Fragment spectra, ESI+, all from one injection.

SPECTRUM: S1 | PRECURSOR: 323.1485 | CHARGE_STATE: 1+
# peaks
95.0861  16
193.0493  25 (C10H9O4+)
269.1169  80 (C17H17O3+ (loss of 3 H2O))
287.1281  493 (C17H19O4+ (loss of 2 H2O))
305.1385  277 (C17H21O5+ (loss of H2O))
323.1495  1000 (precursor)
-> C17H23O6+; most likely C17H22O6 as [M+H]+. No structure assigned. Eluted at 230 s.

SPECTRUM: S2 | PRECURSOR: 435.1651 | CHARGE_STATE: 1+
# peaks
58.0646  144 (C3H8N+)
120.0434  140 (C7H6NO+)
145.0767  131 (C9H9N2+)
147.0525  101
167.0574  104 (C8H9NO3+•)
173.0701  99 (C10H9N2O+)
183.0912  1000 (C12H11N2+)
185.1080  128 (C12H13N2+)
186.2209  125
197.1053  226 (C10H15NO3+•)
198.1145  182 (C13H14N2+•)
199.1212  276
225.1028  211 (C14H13N2O+)
243.1131  450 (C14H15N2O2+)
-> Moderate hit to Tryptoquivaline Q, CC1(C)NC2N(C1=O)c1ccccc1C2(O)CC(C(=O)O)n1cnc2ccccc2c1=O; C23H22N4O5 as [M+H]+. The formula is firmer than the structure. Belongs to Organoheterocyclic compounds / Diazanaphthalenes. Eluted at 250 s.

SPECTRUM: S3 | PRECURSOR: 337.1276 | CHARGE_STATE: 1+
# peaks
81.0697  45 (C6H9+)
175.0387  65 (C10H7O3+)
187.0391  32
189.0182  139
193.0484  37
199.0382  32
217.0507  77 (C12H9O4+)
255.1006  256 (C16H15O3+ (loss of CH6O4))
257.1169  44 (C16H17O3+ (loss of CH4O4))
265.0865  39
273.1109  135 (C16H17O4+ (loss of CH2O2 + H2O))
283.0955  314 (C17H15O4+ (loss of 3 H2O))
301.1069  1000 (C17H17O5+ (loss of 2 H2O))
319.1170  430 (C17H19O6+ (loss of H2O))
-> C17H21O7+; most likely C17H20O7 as [M+H]+. No structure assigned. Eluted at 234 s.

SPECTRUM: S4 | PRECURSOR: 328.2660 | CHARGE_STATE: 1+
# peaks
71.0850  53 (C5H11+)
75.0258  1000 (C3H7S+)
117.0728  271 (C6H13S+)
242.2297  34
286.2191  327 (C16H32NOS+ (loss of C3H6))
328.2614  34
-> Formula only (level 4): C19H37NOS, [M+H]+. Eluted at 228 s.

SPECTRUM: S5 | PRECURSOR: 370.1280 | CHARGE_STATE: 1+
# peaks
107.0484  327 (C7H7O+)
148.0756  1000 (C9H10NO+)
149.0838  547 (C9H11NO+•)
150.0896  114
176.0698  264 (C10H10NO2+)
177.0798  116
178.0841  183
193.0486  350 (C10H9O4+)
206.0775  79
236.0926  113 (C12H14NO4+)
313.1045  994 (C18H17O5+ (loss of C2H3NO))
324.1231  92 (C19H18NO4+ (loss of CH2O2))
342.1287  79
370.1296  390 (precursor)
-> Composition C20H20NO6+; not identified further. Eluted at 270 s.

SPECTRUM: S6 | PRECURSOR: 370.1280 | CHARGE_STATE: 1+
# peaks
79.0557  71
107.0487  317 (C7H7O+)
148.0763  817 (C9H10NO+)
149.0844  230 (C9H11NO+•)
150.0915  166 (C9H12NO+)
176.0698  233 (C10H10NO2+)
193.0505  391 (C10H9O4+)
207.0657  149 (C11H11O4+)
232.0949  64 (C13H14NO3+)
236.0928  120 (C12H14NO4+)
313.1066  1000 (C18H17O5+ (loss of C2H3NO))
342.1364  79
352.1130  60
370.1267  227 (precursor)
-> Composition C20H20NO6+; not identified further. Eluted at 268 s.

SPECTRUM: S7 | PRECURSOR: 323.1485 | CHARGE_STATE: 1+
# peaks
193.0489  29 (C10H9O4+)
205.0497  16
207.0638  15
259.1330  21 (C16H19O3+ (loss of CH2O2 + H2O))
269.1166  50 (C17H17O3+ (loss of 3 H2O))
287.1269  467 (C17H19O4+ (loss of 2 H2O))
305.1379  388 (C17H21O5+ (loss of H2O))
323.1491  1000 (precursor)
-> C17H23O6+; most likely C17H22O6 as [M+H]+. No structure assigned. Eluted at 241 s.

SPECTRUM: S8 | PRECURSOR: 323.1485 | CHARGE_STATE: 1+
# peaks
95.0853  41 (C7H11+)
175.0393  133 (C10H7O3+)
189.0543  58 (C11H9O3+)
193.0486  37
259.1327  54 (C16H19O3+ (loss of CH2O2 + H2O))
269.1170  176 (C17H17O3+ (loss of 3 H2O))
287.1279  1000 (C17H19O4+ (loss of 2 H2O))
305.1380  59 (C17H21O5+ (loss of H2O))
-> C17H23O6+; most likely C17H22O6 as [M+H]+. No structure assigned. Eluted at 238 s.

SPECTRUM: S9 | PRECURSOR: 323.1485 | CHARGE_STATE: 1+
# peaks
193.0487  23 (C10H9O4+)
259.1316  15
269.1165  59 (C17H17O3+ (loss of 3 H2O))
287.1273  402 (C17H19O4+ (loss of 2 H2O))
305.1382  314 (C17H21O5+ (loss of H2O))
323.1492  1000 (precursor)
-> C17H23O6+; most likely C17H22O6 as [M+H]+. No structure assigned. Eluted at 238 s.

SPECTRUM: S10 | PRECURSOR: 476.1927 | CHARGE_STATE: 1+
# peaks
185.1073  31
213.1024  729 (C13H13N2O+)
228.0750  47 (C12H10N3O2+)
440.1719  1000 (C25H22N5O3+ (loss of 2 H2O))
458.1822  574 (C25H24N5O4+ (loss of H2O))
476.1910  100 (precursor)
-> C25H26N5O5+; most likely C25H25N5O5 as [M+H]+. No structure assigned. Class: Diazanaphthalenes. Eluted at 275 s.
Structure candidates for C25H25N5O5 [M+H]+, most likely first: CC1(C)NC2N(C1=O)c1ccccc1C2(O)CC1C(=O)NC(C)(O)c2nc3ccccc3c(=O)n21 (in silico), p=19%; other, p=81%

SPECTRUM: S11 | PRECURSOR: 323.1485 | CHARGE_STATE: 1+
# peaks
95.0846  75 (C7H11+)
107.0481  37
109.0999  42 (C8H13+)
175.0389  161 (C10H7O3+)
187.0394  38
189.0537  58 (C11H9O3+)
193.0483  33
203.0331  41
203.0707  39
259.1304  84
269.1165  155 (C17H17O3+ (loss of 3 H2O))
287.1277  1000 (C17H19O4+ (loss of 2 H2O))
305.1364  69 (C17H21O5+ (loss of H2O))
-> C17H23O6+; most likely C17H22O6 as [M+H]+. No structure assigned. Eluted at 244 s.

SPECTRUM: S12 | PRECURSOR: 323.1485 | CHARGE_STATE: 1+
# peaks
193.0491  29 (C10H9O4+)
269.1166  77 (C17H17O3+ (loss of 3 H2O))
287.1271  520 (C17H19O4+ (loss of 2 H2O))
305.1380  299 (C17H21O5+ (loss of H2O))
323.1490  1000 (precursor)
-> C17H23O6+; most likely C17H22O6 as [M+H]+. No structure assigned. Eluted at 233 s.

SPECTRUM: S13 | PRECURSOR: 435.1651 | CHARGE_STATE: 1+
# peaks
82.0648  87 (C5H8N+)
147.0541  217 (C8H7N2O+ (*n1cnc2ccccc2c1=O))
156.0802  163 (C11H10N+)
167.0613  153
182.0962  154 (C13H12N+)
183.0909  1000 (C12H11N2+)
185.0696  160 (C11H9N2O+)
185.1070  145 (C12H13N2+)
186.2230  93
197.1085  191
198.1136  108 (C13H14N2+•)
199.1223  247 (C13H15N2+)
225.0993  222
243.1121  889 (C14H15N2O2+)
-> Neutral formula C23H22N4O5 ([M+H]+); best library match Tryptoquivaline Q, SMILES CC1(C)NC2N(C1=O)c1ccccc1C2(O)CC(C(=O)O)n1cnc2ccccc2c1=O. Stereochemistry is not determined. Class: Diazanaphthalenes. Eluted at 248 s.

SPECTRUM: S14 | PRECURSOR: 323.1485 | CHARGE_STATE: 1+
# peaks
95.0857  39
109.1003  30
175.0386  108 (C10H7O3+)
189.0552  56 (C11H9O3+)
203.0337  38
259.1325  50 (C16H19O3+ (loss of CH2O2 + H2O))
269.1172  165 (C17H17O3+ (loss of 3 H2O))
287.1277  1000 (C17H19O4+ (loss of 2 H2O))
305.1372  51 (C17H21O5+ (loss of H2O))
-> C17H23O6+; most likely C17H22O6 as [M+H]+. No structure assigned. Eluted at 240 s.

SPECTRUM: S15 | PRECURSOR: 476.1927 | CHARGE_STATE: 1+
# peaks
185.1074  56 (C12H13N2+)
213.1020  813 (C13H13N2O+)
228.0763  69 (C12H10N3O2+)
440.1717  1000 (C25H22N5O3+ (loss of 2 H2O))
458.1817  619 (C25H24N5O4+ (loss of H2O))
476.1899  105 (precursor)
-> C25H26N5O5+; most likely C25H25N5O5 as [M+H]+. No structure assigned. Class: Diazanaphthalenes. Eluted at 272 s.
Structure candidates for C25H25N5O5 [M+H]+, most likely first: CC1(C)NC2N(C1=O)c1ccccc1C2(O)CC1C(=O)NC(C)(O)c2nc3ccccc3c(=O)n21 (in silico), p=19%; other, p=81%

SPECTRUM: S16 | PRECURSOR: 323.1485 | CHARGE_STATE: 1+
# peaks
95.0839  19
193.0486  31 (C10H9O4+)
269.1166  60 (C17H17O3+ (loss of 3 H2O))
287.1271  531 (C17H19O4+ (loss of 2 H2O))
305.1383  281 (C17H21O5+ (loss of H2O))
323.1487  1000 (precursor)
-> C17H23O6+; most likely C17H22O6 as [M+H]+. No structure assigned. Eluted at 234 s.

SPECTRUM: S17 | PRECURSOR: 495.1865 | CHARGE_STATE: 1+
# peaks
191.0789  107
197.0686  76
197.1065  334 (C13H13N2+)
225.1008  466 (C14H13N2O+)
269.1299  97 (C16H17N2O2+)
270.1311  93
369.1679  77
371.1495  113
397.1640  112
415.1768  1000
459.1648  82 (C25H23N4O5+ (loss of 2 H2O))
460.1737  442 (C25H24N4O5+•)
477.1734  229 (C25H25N4O6+ (loss of H2O))
495.1846  753 (precursor)
-> C25H27N4O7+; most likely C25H26N4O7 as [M+H]+. No structure assigned. Eluted at 292 s.

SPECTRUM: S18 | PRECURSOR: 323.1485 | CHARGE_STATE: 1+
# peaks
95.0843  19
193.0485  24 (C10H9O4+)
207.0652  20
261.1473  28 (C16H21O3+ (loss of CH2O3))
269.1167  78 (C17H17O3+ (loss of 3 H2O))
287.1273  566 (C17H19O4+ (loss of 2 H2O))
305.1382  253 (C17H21O5+ (loss of H2O))
323.1487  1000 (precursor)
-> C17H23O6+; most likely C17H22O6 as [M+H]+. No structure assigned. Eluted at 229 s.

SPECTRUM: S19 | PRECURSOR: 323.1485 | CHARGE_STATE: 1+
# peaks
57.0701  32 (C4H9+)
121.0640  42 (C8H9O+)
175.0381  42 (C10H7O3+)
189.0591  31
193.0496  40 (C10H9O4+)
207.0660  29 (C11H11O4+)
259.1382  23
273.0482  23
281.9598  31
287.1266  630 (C17H19O4+ (loss of 2 H2O))
305.1384  352 (C17H21O5+ (loss of H2O))
305.2047  28
323.1508  1000 (precursor)
-> C17H23O6+; most likely C17H22O6 as [M+H]+. No structure assigned. Eluted at 253 s.

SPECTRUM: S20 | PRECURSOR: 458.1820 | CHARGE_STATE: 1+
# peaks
213.1022  1000 (C13H13N2O+)
228.0748  96 (C12H10N3O2+)
440.1711  971 (C25H22N5O3+ (loss of H2O))
458.1812  522 (precursor)
-> Composition C25H24N5O4+; not identified further. Class: Diazanaphthalenes. Eluted at 273 s.

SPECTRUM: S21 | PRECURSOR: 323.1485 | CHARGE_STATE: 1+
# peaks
95.0859  38
109.1007  31
163.0388  30
175.0397  114 (C10H7O3+)
187.0383  32
189.0547  66 (C11H9O3+)
199.0384  44
203.0332  41
217.0464  34
259.1339  59 (C16H19O3+ (loss of CH2O2 + H2O))
269.1161  134 (C17H17O3+ (loss of 3 H2O))
287.1272  1000 (C17H19O4+ (loss of 2 H2O))
305.1375  99 (C17H21O5+ (loss of H2O))
-> C17H23O6+; most likely C17H22O6 as [M+H]+. No structure assigned. Eluted at 245 s.

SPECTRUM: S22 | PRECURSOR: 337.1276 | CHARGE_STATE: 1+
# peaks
55.0538  272 (C4H7+)
67.0542  210 (C5H7+)
79.0532  423 (C6H7+)
81.0691  542 (C6H9+)
93.0688  239 (C7H9+)
107.0478  213
173.0228  296
175.0388  1000 (C10H7O3+)
187.0388  400 (C11H7O3+)
189.0168  525
189.0544  313 (C11H9O3+)
199.0388  321
203.0318  238
205.0120  175
-> C17H21O7+; most likely C17H20O7 as [M+H]+. No structure assigned. Eluted at 235 s.

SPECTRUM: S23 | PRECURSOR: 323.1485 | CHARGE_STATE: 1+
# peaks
95.0858  37
107.0494  42 (C7H7O+)
175.0389  168 (C10H7O3+)
189.0538  57 (C11H9O3+)
193.0501  37
217.0491  50
259.1306  83
269.1164  187 (C17H17O3+ (loss of 3 H2O))
287.1272  1000 (C17H19O4+ (loss of 2 H2O))
305.1346  39
-> C17H23O6+; most likely C17H22O6 as [M+H]+. No structure assigned. Eluted at 241 s.

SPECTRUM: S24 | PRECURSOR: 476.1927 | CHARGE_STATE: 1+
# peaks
185.1070  58 (C12H13N2+)
186.2207  39
213.1028  863 (C13H13N2O+)
228.0744  37
440.1712  1000 (C25H22N5O3+ (loss of 2 H2O))
441.1716  58
458.1811  596 (C25H24N5O4+ (loss of H2O))
476.1940  99 (precursor)
-> C25H26N5O5+; most likely C25H25N5O5 as [M+H]+. No structure assigned. Class: Diazanaphthalenes. Eluted at 280 s.
Structure candidates for C25H25N5O5 [M+H]+, most likely first: CC1(C)NC2N(C1=O)c1ccccc1C2(O)CC1C(=O)NC(C)(O)c2nc3ccccc3c(=O)n21 (in silico), p=19%; other, p=81%

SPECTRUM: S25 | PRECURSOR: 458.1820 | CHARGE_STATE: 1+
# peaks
171.0533  142
213.1032  851 (C13H13N2O+)
214.1074  44
228.0788  62
373.1230  79
376.0261  63
397.0617  66
398.8233  47
440.1714  1000 (C25H22N5O3+ (loss of H2O))
440.7997  36
458.1816  786 (precursor)
-> Composition C25H24N5O4+; not identified further. Class: Diazanaphthalenes. Eluted at 277 s.

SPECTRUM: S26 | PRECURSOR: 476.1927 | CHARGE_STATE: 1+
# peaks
213.1023  718 (C13H13N2O+)
228.0758  65 (C12H10N3O2+)
440.1724  1000 (C25H22N5O3+ (loss of 2 H2O))
458.1823  563 (C25H24N5O4+ (loss of H2O))
476.1931  84 (precursor)
-> C25H26N5O5+; most likely C25H25N5O5 as [M+H]+. No structure assigned. Class: Diazanaphthalenes. Eluted at 274 s.
Structure candidates for C25H25N5O5 [M+H]+, most likely first: CC1(C)NC2N(C1=O)c1ccccc1C2(O)CC1C(=O)NC(C)(O)c2nc3ccccc3c(=O)n21 (in silico), p=19%; other, p=81%

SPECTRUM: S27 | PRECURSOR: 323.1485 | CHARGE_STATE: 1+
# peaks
175.0384  15 (C10H7O3+)
193.0481  20 (C10H9O4+)
259.1313  21 (C16H19O3+ (loss of CH2O2 + H2O))
269.1171  62 (C17H17O3+ (loss of 3 H2O))
287.1273  365 (C17H19O4+ (loss of 2 H2O))
305.1380  319 (C17H21O5+ (loss of H2O))
323.1487  1000 (precursor)
-> C17H23O6+; most likely C17H22O6 as [M+H]+. No structure assigned. Eluted at 240 s.

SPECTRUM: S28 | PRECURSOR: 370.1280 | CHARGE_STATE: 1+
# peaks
107.0486  1000 (C7H7O+)
109.0641  109 (C7H9O+)
133.0525  110 (C8H7NO+•)
137.0595  150 (C8H9O2+)
146.0604  58 (C9H8NO+)
147.0443  142 (C9H7O2+)
148.0763  446 (C9H10NO+)
149.0591  85 (C9H9O2+)
149.0833  267 (C9H11NO+•)
150.0910  55 (C9H12NO+)
176.0707  57 (C10H10NO2+)
190.0849  68 (C11H12NO2+)
191.0698  64 (C11H11O3+)
193.0488  113 (C10H9O4+)
-> C20H20NO6+; most likely C20H19NO6 as [M+H]+. No structure assigned. Eluted at 268 s.

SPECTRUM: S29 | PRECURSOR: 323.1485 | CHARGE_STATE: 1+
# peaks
95.0871  36
163.0399  34
175.0387  182 (C10H7O3+)
189.0550  46 (C11H9O3+)
193.0487  71 (C10H9O4+)
213.0534  45
217.0480  74
245.0823  32
259.1319  88 (C16H19O3+ (loss of CH2O2 + H2O))
269.1156  121 (C17H17O3+ (loss of 3 H2O))
287.1270  1000 (C17H19O4+ (loss of 2 H2O))
305.1353  58
-> C17H23O6+; most likely C17H22O6 as [M+H]+. No structure assigned. Eluted at 249 s.

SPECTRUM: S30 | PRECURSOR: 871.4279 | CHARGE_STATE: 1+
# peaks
173.0889  115
191.0988  73
285.1430  389 (C13H21N2O5+)
303.1559  108
457.2287  223
475.2356  220
569.2829  531
570.2840  75
570.5576  83
587.2908  453
681.3187  80
759.3757  1000
853.4160  468 (C39H61N6O15+ (loss of H2O))
871.4265  917 (precursor)
-> C39H63N6O16+; most likely C39H62N6O16 as [M+H]+. No structure assigned. Eluted at 217 s.
Structure candidates for C39H62N6O16 [M+H]+, most likely first: CC(=O)NC(CCCN(O)C(=O)C=C(C)CCOC(=O)C(CCCN(O)C(=O)C=C(C)CCOC(=O)C(CCCN(O)C(=O)C=C(C)CCO)NC(C)=O)NC(C)=O)C(=O)O (in silico), p=22%; other, p=78%

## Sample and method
Organism or sample type: Penicillium atrosanguineum
Acquired on: 6545 Q-TOF LC/MS
Preparation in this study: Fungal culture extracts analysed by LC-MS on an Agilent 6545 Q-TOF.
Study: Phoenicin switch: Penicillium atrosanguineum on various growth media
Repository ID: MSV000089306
